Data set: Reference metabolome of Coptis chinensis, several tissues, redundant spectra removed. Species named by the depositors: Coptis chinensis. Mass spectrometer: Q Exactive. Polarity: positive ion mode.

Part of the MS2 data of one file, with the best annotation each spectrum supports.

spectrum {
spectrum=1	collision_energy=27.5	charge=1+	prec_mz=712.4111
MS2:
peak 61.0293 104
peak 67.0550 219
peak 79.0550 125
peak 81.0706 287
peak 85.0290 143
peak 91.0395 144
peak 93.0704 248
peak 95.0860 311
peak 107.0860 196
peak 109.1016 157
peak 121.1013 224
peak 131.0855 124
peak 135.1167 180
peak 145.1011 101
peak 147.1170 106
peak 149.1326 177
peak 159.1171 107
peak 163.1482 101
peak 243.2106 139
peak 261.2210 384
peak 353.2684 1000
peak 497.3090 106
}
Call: Ion C33H62NO15+, likely [M+NH4]+ of C33H58O15; structure open.
Peak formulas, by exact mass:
61.0293 C2H5O2+
67.0550 C5H7+
79.0550 C6H7+
81.0706 C6H9+
85.0290 C4H5O2+
91.0395 C3H7O3+
93.0704 C7H9+
95.0860 C7H11+
107.0860 C8H11+
109.1016 C8H13+
121.1013 C9H13+
131.0855 C10H11+
135.1167 C10H15+
145.1011 C11H13+
147.1170 C11H15+
149.1326 C11H17+
159.1171 C12H15+
163.1482 C12H19+
243.2106 C18H27+
261.2210 C18H29O+
353.2684 C21H37O4+

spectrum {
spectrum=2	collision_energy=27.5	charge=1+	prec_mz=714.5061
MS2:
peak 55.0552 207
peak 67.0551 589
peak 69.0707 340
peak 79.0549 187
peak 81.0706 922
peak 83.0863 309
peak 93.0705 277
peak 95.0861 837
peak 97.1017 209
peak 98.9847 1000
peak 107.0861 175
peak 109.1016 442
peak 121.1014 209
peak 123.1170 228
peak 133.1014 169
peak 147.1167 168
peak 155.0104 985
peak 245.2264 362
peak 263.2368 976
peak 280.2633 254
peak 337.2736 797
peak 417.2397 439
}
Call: The ion is C39H73NO8P+. Class: Glycerophospholipids.
Peak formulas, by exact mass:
55.0552 C4H7+
67.0551 C5H7+
69.0707 C5H9+
79.0549 C6H7+
81.0706 C6H9+
83.0863 C6H11+
93.0705 C7H9+
95.0861 C7H11+
97.1017 C7H13+
98.9847 H4O4P+
107.0861 C8H11+
109.1016 C8H13+
121.1014 C9H13+
123.1170 C9H15+
133.1014 C10H13+
147.1167 C11H15+
155.0104 C3H8O5P+
245.2264 C18H29+
263.2368 C18H31O+
280.2633 C18H34NO+
337.2736 C21H37O3+
417.2397 C21H38O6P+

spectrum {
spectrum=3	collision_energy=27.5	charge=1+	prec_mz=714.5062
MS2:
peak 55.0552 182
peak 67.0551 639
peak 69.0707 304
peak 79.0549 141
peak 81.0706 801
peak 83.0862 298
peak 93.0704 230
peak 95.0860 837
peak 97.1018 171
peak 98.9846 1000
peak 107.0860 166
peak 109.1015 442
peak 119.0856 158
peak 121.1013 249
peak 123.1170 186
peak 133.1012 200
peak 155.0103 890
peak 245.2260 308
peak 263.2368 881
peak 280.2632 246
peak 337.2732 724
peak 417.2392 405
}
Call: The ion is C39H73NO8P+. Class: Glycerophospholipids.
Peak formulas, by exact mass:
55.0552 C4H7+
67.0551 C5H7+
69.0707 C5H9+
79.0549 C6H7+
81.0706 C6H9+
83.0862 C6H11+
93.0704 C7H9+
95.0860 C7H11+
97.1018 C7H13+
98.9846 H4O4P+
107.0860 C8H11+
109.1015 C8H13+
119.0856 C9H11+
121.1013 C9H13+
123.1170 C9H15+
133.1012 C10H13+
155.0103 C3H8O5P+
245.2260 C18H29+
263.2368 C18H31O+
280.2632 C18H34NO+
337.2732 C21H37O3+
417.2392 C21H38O6P+

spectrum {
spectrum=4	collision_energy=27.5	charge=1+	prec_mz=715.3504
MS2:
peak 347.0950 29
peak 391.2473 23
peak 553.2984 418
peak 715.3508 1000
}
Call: Ion C33H56NaO15+, likely [M+Na]+ of C33H56O15; structure open.
Peak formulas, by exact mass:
347.0950 C12H20NaO10+
553.2984 C27H46NaO10+
715.3508 C33H56NaO15+ (precursor)

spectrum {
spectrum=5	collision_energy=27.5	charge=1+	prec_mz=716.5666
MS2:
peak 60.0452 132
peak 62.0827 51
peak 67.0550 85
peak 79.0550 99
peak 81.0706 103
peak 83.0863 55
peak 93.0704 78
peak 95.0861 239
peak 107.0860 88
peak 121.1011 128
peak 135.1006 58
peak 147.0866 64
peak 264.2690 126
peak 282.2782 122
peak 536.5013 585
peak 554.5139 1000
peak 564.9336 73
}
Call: Lipid HexCer 34:0;O4 (C40H79NO10, [M+H-H2O]+); chains and positions are not fixed.
Peak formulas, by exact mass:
60.0452 C2H6NO+
67.0550 C5H7+
79.0550 C6H7+
81.0706 C6H9+
83.0863 C6H11+
93.0704 C7H9+
95.0861 C7H11+
107.0860 C8H11+
121.1011 C9H13+
264.2690 C18H34N+
282.2782 C18H36NO+
554.5139 C34H68NO4+

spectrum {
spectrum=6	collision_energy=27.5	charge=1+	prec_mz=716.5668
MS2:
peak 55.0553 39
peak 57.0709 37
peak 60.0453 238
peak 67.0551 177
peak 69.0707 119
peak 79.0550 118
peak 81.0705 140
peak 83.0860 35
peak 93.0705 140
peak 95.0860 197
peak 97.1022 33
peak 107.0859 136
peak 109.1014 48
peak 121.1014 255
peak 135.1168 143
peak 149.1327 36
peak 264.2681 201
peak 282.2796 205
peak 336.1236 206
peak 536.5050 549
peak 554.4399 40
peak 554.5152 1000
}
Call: Lipid HexCer 34:0;O4 (C40H79NO10, [M+H-H2O]+); chains and positions are not fixed.
Peak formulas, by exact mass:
60.0453 C2H6NO+
67.0551 C5H7+
69.0707 C5H9+
79.0550 C6H7+
81.0705 C6H9+
93.0705 C7H9+
95.0860 C7H11+
107.0859 C8H11+
109.1014 C8H13+
121.1014 C9H13+
135.1168 C10H15+
264.2681 C18H34N+
282.2796 C18H36NO+
536.5050 C34H66NO3+
554.4399 C32H60NO6+
554.5152 C34H68NO4+

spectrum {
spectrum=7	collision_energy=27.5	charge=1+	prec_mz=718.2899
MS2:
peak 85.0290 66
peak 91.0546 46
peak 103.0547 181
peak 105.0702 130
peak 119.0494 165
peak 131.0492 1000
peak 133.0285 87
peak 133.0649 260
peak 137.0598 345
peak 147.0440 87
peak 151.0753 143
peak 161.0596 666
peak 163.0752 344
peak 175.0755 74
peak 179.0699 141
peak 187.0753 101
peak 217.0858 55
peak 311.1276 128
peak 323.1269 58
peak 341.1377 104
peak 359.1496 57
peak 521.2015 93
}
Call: Ion C32H48NO17+, likely [M+NH4]+ of C32H44O17; structure open.
Candidates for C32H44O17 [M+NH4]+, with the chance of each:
COc1cc(C=CCOC2OC(CO)C(O)C(O)C2O)ccc1OC(CO)C(O)c1ccc(OC2OC(CO)C(O)C(O)C2O)c(OC)c1: 0.14
COc1cc(C=CCO)ccc1OC(CO)C(OC1OC(CO)C(O)C(O)C1O)c1ccc(OC2OC(CO)C(O)C(O)C2O)c(OC)c1 (in silico): 0.03
none of these: 0.83
Peak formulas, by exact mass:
85.0290 C4H5O2+
91.0546 C7H7+
103.0547 C8H7+
105.0702 C8H9+
119.0494 C8H7O+
131.0492 C9H7O+
133.0285 C8H5O2+
133.0649 C9H9O+
137.0598 C8H9O2+
147.0440 C9H7O2+
151.0753 C9H11O2+
161.0596 C10H9O2+
163.0752 C10H11O2+
175.0755 C11H11O2+
179.0699 C10H11O3+
187.0753 C12H11O2+
217.0858 C13H13O3+
311.1276 C19H19O4+
323.1269 C20H19O4+
341.1377 C20H21O5+
359.1496 C20H23O6+
521.2015 C26H33O11+

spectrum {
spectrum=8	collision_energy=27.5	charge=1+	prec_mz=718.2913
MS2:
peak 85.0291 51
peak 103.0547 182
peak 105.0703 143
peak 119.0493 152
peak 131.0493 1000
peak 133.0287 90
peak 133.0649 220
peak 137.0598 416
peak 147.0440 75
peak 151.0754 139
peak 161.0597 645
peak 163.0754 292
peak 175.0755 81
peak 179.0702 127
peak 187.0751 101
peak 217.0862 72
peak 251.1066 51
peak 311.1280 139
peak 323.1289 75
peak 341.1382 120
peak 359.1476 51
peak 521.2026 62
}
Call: Ion C32H48NO17+, likely [M+NH4]+ of C32H44O17; structure open.
Candidates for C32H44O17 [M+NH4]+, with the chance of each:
COc1cc(C=CCOC2OC(CO)C(O)C(O)C2O)ccc1OC(CO)C(O)c1ccc(OC2OC(CO)C(O)C(O)C2O)c(OC)c1: 0.14
COc1cc(C=CCO)ccc1OC(CO)C(OC1OC(CO)C(O)C(O)C1O)c1ccc(OC2OC(CO)C(O)C(O)C2O)c(OC)c1 (in silico): 0.03
none of these: 0.83
Peak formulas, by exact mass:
85.0291 C4H5O2+
103.0547 C8H7+
105.0703 C8H9+
119.0493 C8H7O+
131.0493 C9H7O+
133.0287 C8H5O2+
133.0649 C9H9O+
137.0598 C8H9O2+
147.0440 C9H7O2+
151.0754 C9H11O2+
161.0597 C10H9O2+
163.0754 C10H11O2+
175.0755 C11H11O2+
179.0702 C10H11O3+
187.0751 C12H11O2+
217.0862 C13H13O3+
251.1066 C17H15O2+
311.1280 C19H19O4+
323.1289 C20H19O4+
341.1382 C20H21O5+
521.2026 C26H33O11+

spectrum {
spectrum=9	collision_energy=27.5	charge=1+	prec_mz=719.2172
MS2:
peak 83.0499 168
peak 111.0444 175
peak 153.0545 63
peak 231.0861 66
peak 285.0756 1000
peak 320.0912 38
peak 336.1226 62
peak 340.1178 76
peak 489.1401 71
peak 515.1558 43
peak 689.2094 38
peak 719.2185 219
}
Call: Ion C34H39O17+, likely [M+H]+ of C34H38O17; structure open. Class: Flavonoids.
Peak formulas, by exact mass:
83.0499 C5H7O+
111.0444 C6H7O2+
153.0545 C8H9O3+
231.0861 C10H15O6+
285.0756 C16H13O5+
489.1401 C24H25O11+
515.1558 C26H27O11+
719.2185 C34H39O17+ (precursor)

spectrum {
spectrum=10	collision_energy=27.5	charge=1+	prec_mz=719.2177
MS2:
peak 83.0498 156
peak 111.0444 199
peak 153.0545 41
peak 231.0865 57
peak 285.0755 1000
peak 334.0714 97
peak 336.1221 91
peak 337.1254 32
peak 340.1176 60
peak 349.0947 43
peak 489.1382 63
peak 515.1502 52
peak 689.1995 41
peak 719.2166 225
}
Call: Ion C34H39O17+, likely [M+H]+ of C34H38O17; structure open. Class: Flavonoids.
Peak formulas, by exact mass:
83.0498 C5H7O+
111.0444 C6H7O2+
153.0545 C8H9O3+
231.0865 C10H15O6+
285.0755 C16H13O5+
489.1382 C24H25O11+
719.2166 C34H39O17+ (precursor)

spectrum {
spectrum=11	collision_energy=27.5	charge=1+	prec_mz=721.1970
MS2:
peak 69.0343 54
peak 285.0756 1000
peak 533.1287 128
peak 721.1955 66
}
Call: Ion C33H37O18+, likely [M+H]+ of C33H36O18; structure open.
Candidates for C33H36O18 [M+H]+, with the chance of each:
COc1ccc(-c2cc(=O)c3c(O)cc(OC4OC(COC(=O)CC(=O)O)C(O)C(O)C4OC4OC(C)C(OC(C)=O)C(O)C4O)cc3o2)cc1 (in silico): 0.10
none of these: 0.90
Peak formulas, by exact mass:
69.0343 C4H5O+
285.0756 C16H13O5+
533.1287 C25H25O13+
721.1955 C33H37O18+ (precursor)

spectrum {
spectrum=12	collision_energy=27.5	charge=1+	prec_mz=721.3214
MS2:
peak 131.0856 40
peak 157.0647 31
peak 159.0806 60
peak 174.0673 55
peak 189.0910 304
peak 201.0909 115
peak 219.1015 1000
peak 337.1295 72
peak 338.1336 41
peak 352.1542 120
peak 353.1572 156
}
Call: The ion is C40H49O12+.
Candidates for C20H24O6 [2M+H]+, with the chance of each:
Isolariciresinol, COc1cc(C2c3cc(O)c(OC)cc3CC(CO)C2CO)ccc1O: 0.30
none of these: 0.70
Peak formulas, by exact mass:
131.0856 C10H11+
159.0806 C11H11O+
189.0910 C12H13O2+
201.0909 C13H13O2+
219.1015 C13H15O3+
337.1295 C17H21O7+

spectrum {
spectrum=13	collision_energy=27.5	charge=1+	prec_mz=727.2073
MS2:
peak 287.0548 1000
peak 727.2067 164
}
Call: The ion is C32H39O19+. Class: Flavonoids.
Candidates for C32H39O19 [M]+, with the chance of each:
CC1OC(OCC2OC(Oc3cc4c(O)cc(O)cc4[o+]c3-c3ccc(O)c(O)c3)C(OC3OC(CO)C(O)C3O)C(O)C2O)C(O)C(O)C1O: 0.07
CC1OC(OCC2OC(Oc3cc4c(O)cc(O)cc4[o+]c3-c3ccc(O)c(O)c3)C(O)C(O)C2O)C(OC2OCC(O)C(O)C2O)C(O)C1O: 0.06
Cyanidin 3-(2G-xylosylrutinoside), CC1OC(OCC2OC(Oc3cc4c(O)cc(O)cc4[o+]c3-c3ccc(O)c(O)c3)C(OC3OCC(O)C(O)C3O)C(O)C2O)C(O)C(O)C1O: 0.04
CC1OC(Oc2cc(O)cc3[o+]c(-c4ccc(O)c(O)c4)c(OC4OC(CO)C(O)C(O)C4OC4OCC(O)C(O)C4O)cc23)C(O)C(O)C1O: 0.03
none of these: 0.80
Peak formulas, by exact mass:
287.0548 C15H11O6+
727.2067 C32H39O19+ (precursor)

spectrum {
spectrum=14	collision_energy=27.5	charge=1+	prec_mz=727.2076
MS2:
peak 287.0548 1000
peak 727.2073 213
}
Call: The ion is C32H39O19+.
Candidates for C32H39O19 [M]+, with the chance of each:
CC1OC(OCC2OC(Oc3cc4c(O)cc(O)cc4[o+]c3-c3ccc(O)c(O)c3)C(OC3OC(CO)C(O)C3O)C(O)C2O)C(O)C(O)C1O: 0.07
CC1OC(OCC2OC(Oc3cc4c(O)cc(O)cc4[o+]c3-c3ccc(O)c(O)c3)C(O)C(O)C2O)C(OC2OCC(O)C(O)C2O)C(O)C1O: 0.06
Cyanidin 3-(2G-xylosylrutinoside), CC1OC(OCC2OC(Oc3cc4c(O)cc(O)cc4[o+]c3-c3ccc(O)c(O)c3)C(OC3OCC(O)C(O)C3O)C(O)C2O)C(O)C(O)C1O: 0.04
CC1OC(Oc2cc(O)cc3[o+]c(-c4ccc(O)c(O)c4)c(OC4OC(CO)C(O)C(O)C4OC4OCC(O)C(O)C4O)cc23)C(O)C(O)C1O: 0.03
none of these: 0.80
Peak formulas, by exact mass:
287.0548 C15H11O6+
727.2073 C32H39O19+ (precursor)

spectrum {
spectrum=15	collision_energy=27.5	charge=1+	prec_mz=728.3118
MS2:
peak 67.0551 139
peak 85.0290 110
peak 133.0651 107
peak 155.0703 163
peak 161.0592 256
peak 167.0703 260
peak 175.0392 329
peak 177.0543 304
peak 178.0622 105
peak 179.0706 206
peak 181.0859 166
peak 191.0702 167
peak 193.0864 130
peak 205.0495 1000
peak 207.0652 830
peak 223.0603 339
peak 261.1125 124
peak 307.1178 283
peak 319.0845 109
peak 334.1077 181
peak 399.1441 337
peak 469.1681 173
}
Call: Ion C34H50NO16+, likely [M+NH4]+ of C34H46O16; structure open.
Peak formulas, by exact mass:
67.0551 C5H7+
85.0290 C4H5O2+
133.0651 C9H9O+
155.0703 C8H11O3+
161.0592 C10H9O2+
167.0703 C9H11O3+
175.0392 C10H7O3+
177.0543 C10H9O3+
178.0622 C10H10O3+•
179.0706 C10H11O3+
181.0859 C10H13O3+
191.0702 C11H11O3+
193.0864 C11H13O3+
205.0495 C11H9O4+
207.0652 C11H11O4+
223.0603 C11H11O5+
261.1125 C15H17O4+
307.1178 C16H19O6+
319.0845 C19H13NO4+•
334.1077 C20H16NO4+
399.1441 C22H23O7+

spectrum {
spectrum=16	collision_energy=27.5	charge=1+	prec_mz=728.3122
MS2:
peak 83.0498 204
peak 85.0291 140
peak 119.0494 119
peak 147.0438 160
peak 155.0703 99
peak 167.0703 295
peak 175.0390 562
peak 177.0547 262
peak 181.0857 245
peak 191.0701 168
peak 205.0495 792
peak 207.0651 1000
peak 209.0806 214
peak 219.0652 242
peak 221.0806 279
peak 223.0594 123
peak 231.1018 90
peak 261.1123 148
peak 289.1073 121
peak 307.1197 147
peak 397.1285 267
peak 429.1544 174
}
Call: Ion C34H50NO16+, likely [M+NH4]+ of C34H46O16; structure open.
Peak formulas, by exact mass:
83.0498 C5H7O+
85.0291 C4H5O2+
119.0494 C8H7O+
147.0438 C9H7O2+
155.0703 C8H11O3+
167.0703 C9H11O3+
175.0390 C10H7O3+
177.0547 C10H9O3+
181.0857 C10H13O3+
191.0701 C11H11O3+
205.0495 C11H9O4+
207.0651 C11H11O4+
209.0806 C11H13O4+
219.0652 C12H11O4+
221.0806 C12H13O4+
223.0594 C11H11O5+
231.1018 C14H15O3+
261.1123 C15H17O4+
289.1073 C16H17O5+
307.1197 C19H17NO3+•
397.1285 C22H21O7+
429.1544 C23H25O8+

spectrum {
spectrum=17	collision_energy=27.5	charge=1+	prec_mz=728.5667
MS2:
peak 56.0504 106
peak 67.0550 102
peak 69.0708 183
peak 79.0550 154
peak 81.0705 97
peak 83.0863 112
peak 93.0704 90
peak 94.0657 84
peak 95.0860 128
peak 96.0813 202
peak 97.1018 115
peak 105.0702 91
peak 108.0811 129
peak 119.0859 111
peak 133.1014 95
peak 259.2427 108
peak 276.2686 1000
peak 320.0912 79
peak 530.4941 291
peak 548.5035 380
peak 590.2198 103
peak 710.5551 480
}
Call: Ion C41H78NO9+, likely [M+H]+ of C41H77NO9; structure open. Class: Sphingolipids.
Peak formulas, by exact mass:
56.0504 C3H6N+
67.0550 C5H7+
69.0708 C5H9+
79.0550 C6H7+
81.0705 C6H9+
83.0863 C6H11+
93.0704 C7H9+
94.0657 C6H8N+
95.0860 C7H11+
96.0813 C6H10N+
97.1018 C7H13+
105.0702 C8H9+
108.0811 C7H10N+
119.0859 C9H11+
133.1014 C10H13+
259.2427 C19H31+
276.2686 C19H34N+
530.4941 C35H64NO2+
548.5035 C35H66NO3+
710.5551 C41H76NO8+

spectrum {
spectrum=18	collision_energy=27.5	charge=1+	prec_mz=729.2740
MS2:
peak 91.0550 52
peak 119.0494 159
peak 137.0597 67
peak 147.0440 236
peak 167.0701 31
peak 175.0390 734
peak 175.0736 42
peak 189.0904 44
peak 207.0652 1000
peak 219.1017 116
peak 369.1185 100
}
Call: The ion is C37H45O15+. Class: Lignan glycosides.
Peak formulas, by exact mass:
91.0550 C7H7+
119.0494 C8H7O+
137.0597 C8H9O2+
147.0440 C9H7O2+
175.0390 C10H7O3+
189.0904 C12H13O2+
207.0652 C11H11O4+
219.1017 C13H15O3+
369.1185 C17H21O9+

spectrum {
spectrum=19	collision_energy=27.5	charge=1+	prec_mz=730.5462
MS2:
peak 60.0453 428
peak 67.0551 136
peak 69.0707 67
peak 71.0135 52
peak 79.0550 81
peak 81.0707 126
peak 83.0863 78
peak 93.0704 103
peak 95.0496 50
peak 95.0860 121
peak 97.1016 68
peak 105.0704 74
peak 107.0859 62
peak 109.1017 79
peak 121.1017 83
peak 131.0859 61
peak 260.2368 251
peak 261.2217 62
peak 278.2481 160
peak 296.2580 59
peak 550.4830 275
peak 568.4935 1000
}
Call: Ion C40H76NO10+, likely [M+H]+ of C40H75NO10; structure open. Class: Sphingolipids.
Peak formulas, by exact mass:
60.0453 C2H6NO+
67.0551 C5H7+
69.0707 C5H9+
71.0135 C3H3O2+
79.0550 C6H7+
81.0707 C6H9+
83.0863 C6H11+
93.0704 C7H9+
95.0496 C6H7O+
95.0860 C7H11+
97.1016 C7H13+
105.0704 C8H9+
107.0859 C8H11+
109.1017 C8H13+
121.1017 C9H13+
131.0859 C10H11+
260.2368 C18H30N+
261.2217 C18H29O+
278.2481 C18H32NO+
296.2580 C18H34NO2+
550.4830 C34H64NO4+
568.4935 C34H66NO5+

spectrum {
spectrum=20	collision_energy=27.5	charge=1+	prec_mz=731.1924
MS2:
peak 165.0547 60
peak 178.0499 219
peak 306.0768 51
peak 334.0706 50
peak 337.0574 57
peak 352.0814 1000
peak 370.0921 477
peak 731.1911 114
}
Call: Ion C25H39N4O19S+; neutral C25H38N4O19S, RDBE 9; structure open.
Peak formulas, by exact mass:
165.0547 C9H9O3+
178.0499 C9H8NO3+
337.0574 C16H9N4O5+
731.1911 C25H39N4O19S+ (precursor)

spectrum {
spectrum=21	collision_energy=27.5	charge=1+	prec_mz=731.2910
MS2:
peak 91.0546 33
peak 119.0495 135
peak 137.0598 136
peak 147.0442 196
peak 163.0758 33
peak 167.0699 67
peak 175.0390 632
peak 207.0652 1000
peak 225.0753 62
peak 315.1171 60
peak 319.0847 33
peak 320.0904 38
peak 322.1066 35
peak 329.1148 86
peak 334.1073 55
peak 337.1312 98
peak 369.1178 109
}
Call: The ion is C37H47O15+. Class: Lignan glycosides.
Peak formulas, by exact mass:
119.0495 C8H7O+
137.0598 C8H9O2+
147.0442 C9H7O2+
167.0699 C9H11O3+
175.0390 C10H7O3+
207.0652 C11H11O4+
225.0753 C11H13O5+
315.1171 C25H15+
369.1178 C17H21O9+

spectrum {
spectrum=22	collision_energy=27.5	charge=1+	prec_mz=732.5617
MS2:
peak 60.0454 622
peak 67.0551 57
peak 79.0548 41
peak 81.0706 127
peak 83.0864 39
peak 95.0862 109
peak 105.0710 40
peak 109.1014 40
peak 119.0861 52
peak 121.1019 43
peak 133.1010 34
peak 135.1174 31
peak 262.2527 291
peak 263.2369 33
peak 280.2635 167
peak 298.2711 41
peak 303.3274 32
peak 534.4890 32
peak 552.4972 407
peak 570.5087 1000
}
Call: Ion C40H78NO10+, likely [M+H]+ of C40H77NO10; structure open. Class: Sphingolipids.
Peak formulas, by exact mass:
60.0454 C2H6NO+
67.0551 C5H7+
79.0548 C6H7+
81.0706 C6H9+
95.0862 C7H11+
105.0710 C8H9+
109.1014 C8H13+
119.0861 C9H11+
121.1019 C9H13+
262.2527 C18H32N+
280.2635 C18H34NO+
552.4972 C34H66NO4+
570.5087 C34H68NO5+

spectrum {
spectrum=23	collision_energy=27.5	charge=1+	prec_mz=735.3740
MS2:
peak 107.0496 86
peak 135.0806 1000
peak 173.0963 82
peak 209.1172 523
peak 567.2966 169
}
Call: Ion C42H55O11+, likely [M+H]+ of C42H54O11; structure open. Class: Benzene and substituted derivatives.
Candidates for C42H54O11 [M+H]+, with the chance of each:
CC(C)(c1ccc(OCC(O)CO)cc1)c1ccc(OCC(O)COCC(O)COc2ccc(C(C)(C)c3ccc(OCC(O)CO)cc3)cc2)cc1 (in silico): 0.20
CC(C)(c1ccc(OCC(O)CO)cc1)c1ccc(OCC(O)COC(CO)COc2ccc(C(C)(C)c3ccc(OCC(O)CO)cc3)cc2)cc1: 0.12
none of these: 0.68
Peak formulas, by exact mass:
107.0496 C7H7O+
135.0806 C9H11O+
173.0963 C12H13O+
209.1172 C12H17O3+
567.2966 C33H43O8+

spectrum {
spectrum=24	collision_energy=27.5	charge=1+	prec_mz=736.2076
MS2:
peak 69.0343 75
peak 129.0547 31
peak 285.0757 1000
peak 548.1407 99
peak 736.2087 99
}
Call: The ion is C33H38NO18+.
Peak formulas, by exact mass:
69.0343 C4H5O+
285.0757 C16H13O5+
548.1407 C25H26NO13+
736.2087 C33H38NO18+ (precursor)

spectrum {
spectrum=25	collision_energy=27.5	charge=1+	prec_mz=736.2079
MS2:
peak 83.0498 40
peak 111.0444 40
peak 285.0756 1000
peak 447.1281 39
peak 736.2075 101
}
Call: The ion is C33H38NO18+.
Peak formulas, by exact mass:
83.0498 C5H7O+
111.0444 C6H7O2+
285.0756 C16H13O5+
736.2075 C33H38NO18+ (precursor)
